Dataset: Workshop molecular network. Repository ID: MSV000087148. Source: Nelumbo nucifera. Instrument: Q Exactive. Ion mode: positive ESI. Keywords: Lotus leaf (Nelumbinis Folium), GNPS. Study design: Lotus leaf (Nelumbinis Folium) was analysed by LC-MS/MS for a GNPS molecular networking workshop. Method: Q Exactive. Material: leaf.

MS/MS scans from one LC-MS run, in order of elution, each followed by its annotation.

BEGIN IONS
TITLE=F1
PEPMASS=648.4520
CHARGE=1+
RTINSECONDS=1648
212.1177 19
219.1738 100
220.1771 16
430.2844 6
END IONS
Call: No confident match or formula.

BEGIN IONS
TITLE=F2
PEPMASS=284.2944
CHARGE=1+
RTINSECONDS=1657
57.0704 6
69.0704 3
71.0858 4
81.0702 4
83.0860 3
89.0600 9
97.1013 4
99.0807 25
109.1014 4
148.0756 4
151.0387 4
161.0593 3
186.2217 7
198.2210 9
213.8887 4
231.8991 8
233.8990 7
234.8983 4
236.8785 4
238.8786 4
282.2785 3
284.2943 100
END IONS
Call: Ion C18H38NO+, likely [M+H]+ of C18H37NO; structure open. Estimated probability 0.92.
Fragment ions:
57.0704 = C4H9+
69.0704 = C5H9+
71.0858 = C5H11+
81.0702 = C6H9+
83.0860 = C6H11+
97.1013 = C7H13+ (loss of C11H25NO)
99.0807 = C6H11O+ (loss of C12H27N)
109.1014 = C8H13+ (loss of C10H25NO)
186.2217 = C12H28N+ (loss of C6H10O)
198.2210 = C13H28N+ (loss of C5H10O)
284.2943 = C18H38NO+ precursor

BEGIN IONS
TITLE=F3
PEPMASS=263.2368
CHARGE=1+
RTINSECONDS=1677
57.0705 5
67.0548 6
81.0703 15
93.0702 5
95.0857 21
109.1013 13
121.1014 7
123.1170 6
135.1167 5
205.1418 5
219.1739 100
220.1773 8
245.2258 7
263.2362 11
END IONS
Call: Ion formula C18H31O+; adduct and structure open. Estimated probability 1.00.
Fragment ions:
57.0705 = C4H9+
67.0548 = C5H7+ (loss of C13H24O)
81.0703 = C6H9+ (loss of C12H22O)
93.0702 = C7H9+ (loss of C11H22O)
95.0857 = C7H11+ (loss of C11H20O)
109.1013 = C8H13+ (loss of C10H18O)
121.1014 = C9H13+ (loss of C9H18O)
123.1170 = C9H15+ (loss of C9H16O)
135.1167 = C10H15+ (loss of C8H16O)
219.1739 = C15H23O+ (loss of C3H8)
245.2258 = C18H29+ (loss of H2O)
263.2362 = C18H31O+ precursor

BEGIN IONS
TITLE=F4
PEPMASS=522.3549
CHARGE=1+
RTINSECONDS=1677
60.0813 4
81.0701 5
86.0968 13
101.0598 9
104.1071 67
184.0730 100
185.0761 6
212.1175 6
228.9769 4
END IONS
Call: Fragments are those of a lysophosphatidylcholine. Mass fits LPC 18:1, C26H52NO7P, as [M+H]+.
Fragment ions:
60.0813 = C3H10N+
81.0701 = C6H9+
86.0968 = C5H12N+
101.0598 = C5H9O2+
104.1071 = C5H14NO+
184.0730 = C5H15NO4P+

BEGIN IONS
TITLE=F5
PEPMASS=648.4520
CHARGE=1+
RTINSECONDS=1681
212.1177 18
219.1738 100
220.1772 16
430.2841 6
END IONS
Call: Not annotated.

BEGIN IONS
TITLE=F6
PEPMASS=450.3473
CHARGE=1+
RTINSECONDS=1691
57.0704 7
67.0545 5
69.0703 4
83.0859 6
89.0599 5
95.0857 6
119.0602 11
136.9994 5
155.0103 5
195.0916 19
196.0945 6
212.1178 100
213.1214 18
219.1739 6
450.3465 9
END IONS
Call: Ion formula C29H44N3O+; adduct and structure open. Estimated probability 0.93.
Fragment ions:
57.0704 = C4H9+
67.0545 = C5H7+
69.0703 = C5H9+
83.0859 = C6H11+
95.0857 = C7H11+
119.0602 = C7H7N2+
195.0916 = C13H11N2+
212.1178 = C13H14N3+
219.1739 = C15H23O+
450.3465 = C29H44N3O+ precursor

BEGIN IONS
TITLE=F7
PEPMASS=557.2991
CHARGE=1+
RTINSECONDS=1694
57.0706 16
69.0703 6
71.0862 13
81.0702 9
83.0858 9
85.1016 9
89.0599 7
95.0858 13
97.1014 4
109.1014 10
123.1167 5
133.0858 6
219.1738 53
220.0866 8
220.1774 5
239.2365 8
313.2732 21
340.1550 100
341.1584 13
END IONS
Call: Ion formula C25H49O11S+; adduct and structure open. This ion alone may not settle the call. Estimated probability 0.94.
Fragment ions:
57.0706 = C4H9+
69.0703 = C5H9+
71.0862 = C5H11+
81.0702 = C6H9+
83.0858 = C6H11+
85.1016 = C6H13+
89.0599 = C4H9O2+
95.0858 = C7H11+
97.1014 = C7H13+
109.1014 = C8H13+
123.1167 = C9H15+
133.0858 = C6H13O3+
219.1738 = C15H23O+
239.2365 = C16H31O+
313.2732 = C19H37O3+

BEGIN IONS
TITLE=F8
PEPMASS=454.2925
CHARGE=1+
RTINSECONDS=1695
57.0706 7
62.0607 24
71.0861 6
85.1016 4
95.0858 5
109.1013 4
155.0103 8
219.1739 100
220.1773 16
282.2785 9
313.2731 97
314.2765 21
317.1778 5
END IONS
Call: LPE 16:0, C21H44NO7P, [M+H]+; lysophosphatidylethanolamine by its class-specific fragments. The spectrum gives chain length, not branching or attachment site.
Fragment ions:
57.0706 = C4H9+
62.0607 = C2H8NO+
71.0861 = C5H11+
85.1016 = C6H13+
95.0858 = C7H11+
109.1013 = C8H13+
155.0103 = C3H8O5P+
219.1739 = C15H23O+
282.2785 = C18H36NO+ (loss of C3H9O6P)

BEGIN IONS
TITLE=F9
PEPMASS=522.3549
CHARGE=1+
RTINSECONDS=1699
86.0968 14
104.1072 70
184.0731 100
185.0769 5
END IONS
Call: Fragments are those of a lysophosphatidylcholine. Mass fits LPC 18:1, C26H52NO7P, as [M+H]+.
Fragment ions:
86.0968 = C5H12N+
104.1072 = C5H14NO+
184.0731 = C5H15NO4P+

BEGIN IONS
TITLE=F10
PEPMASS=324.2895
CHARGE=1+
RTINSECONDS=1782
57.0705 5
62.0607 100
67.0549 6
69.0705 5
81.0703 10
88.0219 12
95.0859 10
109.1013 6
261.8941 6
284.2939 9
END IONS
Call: NAE 18:2, C20H37NO2, [M+H]+; N-acylethanolamine by its class-specific fragments.
Fragment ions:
57.0705 = C4H9+
62.0607 = C2H8NO+
67.0549 = C5H7+
69.0705 = C5H9+
81.0703 = C6H9+
95.0859 = C7H11+
109.1013 = C8H13+

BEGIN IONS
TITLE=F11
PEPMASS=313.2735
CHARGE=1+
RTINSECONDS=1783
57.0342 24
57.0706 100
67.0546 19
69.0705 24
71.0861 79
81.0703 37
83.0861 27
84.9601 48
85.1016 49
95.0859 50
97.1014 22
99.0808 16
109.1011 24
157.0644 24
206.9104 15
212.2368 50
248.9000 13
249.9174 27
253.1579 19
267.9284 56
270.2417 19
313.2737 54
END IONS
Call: Ion formula C19H37O3+; adduct and structure open. Estimated probability 1.00.
Fragment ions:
57.0342 = C3H5O+
57.0706 = C4H9+
67.0546 = C5H7+
69.0705 = C5H9+
71.0861 = C5H11+
81.0703 = C6H9+
83.0861 = C6H11+
85.1016 = C6H13+
95.0859 = C7H11+
97.1014 = C7H13+
99.0808 = C6H11O+
109.1011 = C8H13+
313.2737 = C19H37O3+ precursor

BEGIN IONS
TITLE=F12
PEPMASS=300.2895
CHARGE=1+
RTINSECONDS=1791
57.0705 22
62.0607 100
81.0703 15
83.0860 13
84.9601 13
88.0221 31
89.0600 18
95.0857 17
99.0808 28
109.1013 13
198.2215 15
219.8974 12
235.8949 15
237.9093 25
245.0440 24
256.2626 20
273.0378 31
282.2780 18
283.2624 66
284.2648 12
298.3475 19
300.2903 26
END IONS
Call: Level 3: NAE 16:0 | C18H37NO2 | [M+H]+.
Fragment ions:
57.0705 = C4H9+
62.0607 = C2H8NO+
81.0703 = C6H9+
83.0860 = C6H11+
95.0857 = C7H11+
99.0808 = C6H11O+
109.1013 = C8H13+ (loss of C10H25NO2)
198.2215 = C13H28N+ (loss of C5H10O2)
300.2903 = C18H38NO2+ precursor

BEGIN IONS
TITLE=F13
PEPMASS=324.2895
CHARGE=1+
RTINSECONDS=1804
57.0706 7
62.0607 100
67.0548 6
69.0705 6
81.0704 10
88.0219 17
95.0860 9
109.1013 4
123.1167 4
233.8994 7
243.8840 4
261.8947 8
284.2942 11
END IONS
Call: Lipid: NAE 18:2 (C20H37NO2, [M+H]+). Double-bond position and branching are not determined.
Fragment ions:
57.0706 = C4H9+
62.0607 = C2H8NO+
67.0548 = C5H7+
69.0705 = C5H9+
81.0704 = C6H9+
95.0860 = C7H11+
109.1013 = C8H13+
123.1167 = C9H15+

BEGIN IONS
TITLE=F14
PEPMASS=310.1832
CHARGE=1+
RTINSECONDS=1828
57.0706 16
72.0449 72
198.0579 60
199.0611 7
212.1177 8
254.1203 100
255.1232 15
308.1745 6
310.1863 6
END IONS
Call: Ion C17H28NO2S+, likely [M+H]+ of C17H27NO2S; structure open. Estimated probability 0.95.
Fragment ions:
57.0706 = C4H9+
72.0449 = C3H6NO+
198.0579 = C9H12NO2S+ (loss of C8H16)
254.1203 = C13H20NO2S+ (loss of C4H8)
310.1863 = C17H28NO2S+ precursor

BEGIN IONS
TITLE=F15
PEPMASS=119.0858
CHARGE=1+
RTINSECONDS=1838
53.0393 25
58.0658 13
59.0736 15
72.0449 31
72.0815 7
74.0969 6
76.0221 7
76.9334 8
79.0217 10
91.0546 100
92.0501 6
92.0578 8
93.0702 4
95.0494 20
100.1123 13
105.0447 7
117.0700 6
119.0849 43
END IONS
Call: Ion formula C9H11+; adduct and structure open. Possibly formed in the source. Estimated probability 0.94.
Fragment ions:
53.0393 = C4H5+ (loss of C5H6)
91.0546 = C7H7+ (loss of C2H4)
93.0702 = C7H9+ (loss of C2H2)
119.0849 = C9H11+ precursor

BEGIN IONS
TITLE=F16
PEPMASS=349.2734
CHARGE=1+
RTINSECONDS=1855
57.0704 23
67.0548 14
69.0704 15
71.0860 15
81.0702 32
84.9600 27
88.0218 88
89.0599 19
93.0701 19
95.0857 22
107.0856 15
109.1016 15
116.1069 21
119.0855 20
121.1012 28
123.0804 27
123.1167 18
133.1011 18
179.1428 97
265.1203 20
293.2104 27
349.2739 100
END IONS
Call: Ion C22H37O3+, likely [M+H]+ of C22H36O3; structure open. Estimated probability 0.95.
Fragment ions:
57.0704 = C4H9+
67.0548 = C5H7+
69.0704 = C5H9+
71.0860 = C5H11+
81.0702 = C6H9+
93.0701 = C7H9+
95.0857 = C7H11+
107.0856 = C8H11+
109.1016 = C8H13+
119.0855 = C9H11+
121.1012 = C9H13+
123.0804 = C8H11O+
123.1167 = C9H15+
133.1011 = C10H13+
179.1428 = C12H19O+ (loss of C10H18O2)
349.2739 = C22H37O3+ precursor

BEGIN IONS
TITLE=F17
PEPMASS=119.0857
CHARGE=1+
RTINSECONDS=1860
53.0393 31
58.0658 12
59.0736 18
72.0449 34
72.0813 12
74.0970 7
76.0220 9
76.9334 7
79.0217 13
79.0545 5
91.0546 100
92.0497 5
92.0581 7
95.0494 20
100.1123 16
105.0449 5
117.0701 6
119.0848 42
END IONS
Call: Ion formula C9H11+; adduct and structure open. Possibly formed in the source. Estimated probability 0.92.
Fragment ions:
53.0393 = C4H5+ (loss of C5H6)
79.0545 = C6H7+ (loss of C3H4)
91.0546 = C7H7+ (loss of C2H4)
119.0848 = C9H11+ precursor

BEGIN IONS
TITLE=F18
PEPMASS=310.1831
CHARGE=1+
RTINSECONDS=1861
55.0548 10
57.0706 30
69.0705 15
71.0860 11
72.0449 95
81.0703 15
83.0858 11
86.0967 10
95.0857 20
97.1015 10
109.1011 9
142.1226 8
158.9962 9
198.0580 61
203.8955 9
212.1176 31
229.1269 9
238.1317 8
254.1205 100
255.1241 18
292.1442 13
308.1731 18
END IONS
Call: Ion C17H28NO2S+, likely [M+H]+ of C17H27NO2S; structure open. Estimated probability 0.95.
Fragment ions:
55.0548 = C4H7+
57.0706 = C4H9+
69.0705 = C5H9+
71.0860 = C5H11+
72.0449 = C3H6NO+
81.0703 = C6H9+
83.0858 = C6H11+
86.0967 = C5H12N+
95.0857 = C7H11+
97.1015 = C7H13+
109.1011 = C8H13+
142.1226 = C8H16NO+ (loss of C9H12OS)
198.0580 = C9H12NO2S+ (loss of C8H16)
229.1269 = C12H21O2S+ (loss of C5H7N)
254.1205 = C13H20NO2S+ (loss of C4H8)

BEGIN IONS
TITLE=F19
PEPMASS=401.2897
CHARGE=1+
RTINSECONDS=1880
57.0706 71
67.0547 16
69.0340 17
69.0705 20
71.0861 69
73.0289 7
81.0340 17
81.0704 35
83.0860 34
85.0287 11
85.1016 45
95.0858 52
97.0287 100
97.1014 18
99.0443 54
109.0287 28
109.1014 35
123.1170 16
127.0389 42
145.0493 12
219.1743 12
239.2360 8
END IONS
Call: Ion formula C22H41O6+; adduct and structure open. Estimated probability 1.00.
Fragment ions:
57.0706 = C4H9+
67.0547 = C5H7+
69.0340 = C4H5O+
69.0705 = C5H9+
71.0861 = C5H11+
73.0289 = C3H5O2+
81.0340 = C5H5O+
81.0704 = C6H9+
83.0860 = C6H11+
85.0287 = C4H5O2+
85.1016 = C6H13+
95.0858 = C7H11+
97.0287 = C5H5O2+
97.1014 = C7H13+
99.0443 = C5H7O2+
109.0287 = C6H5O2+
109.1014 = C8H13+
123.1170 = C9H15+
127.0389 = C6H7O3+
145.0493 = C6H9O4+
219.1743 = C15H23O+ (loss of C7H18O5)

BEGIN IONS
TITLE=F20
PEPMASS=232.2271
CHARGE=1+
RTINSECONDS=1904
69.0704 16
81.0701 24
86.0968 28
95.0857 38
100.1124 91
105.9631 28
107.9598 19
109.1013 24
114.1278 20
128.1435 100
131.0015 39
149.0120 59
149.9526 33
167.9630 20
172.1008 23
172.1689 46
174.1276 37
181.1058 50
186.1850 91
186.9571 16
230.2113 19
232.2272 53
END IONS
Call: Ion formula C13H30NO2+; adduct and structure open. Estimated probability 0.91.
Fragment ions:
69.0704 = C5H9+ (loss of C8H21NO2)
81.0701 = C6H9+ (loss of C7H21NO2)
95.0857 = C7H11+ (loss of C6H19NO2)
109.1013 = C8H13+ (loss of C5H17NO2)
172.1689 = C10H22NO+ (loss of C3H8O)
186.1850 = C11H24NO+ (loss of C2H6O)
232.2272 = C13H30NO2+ precursor
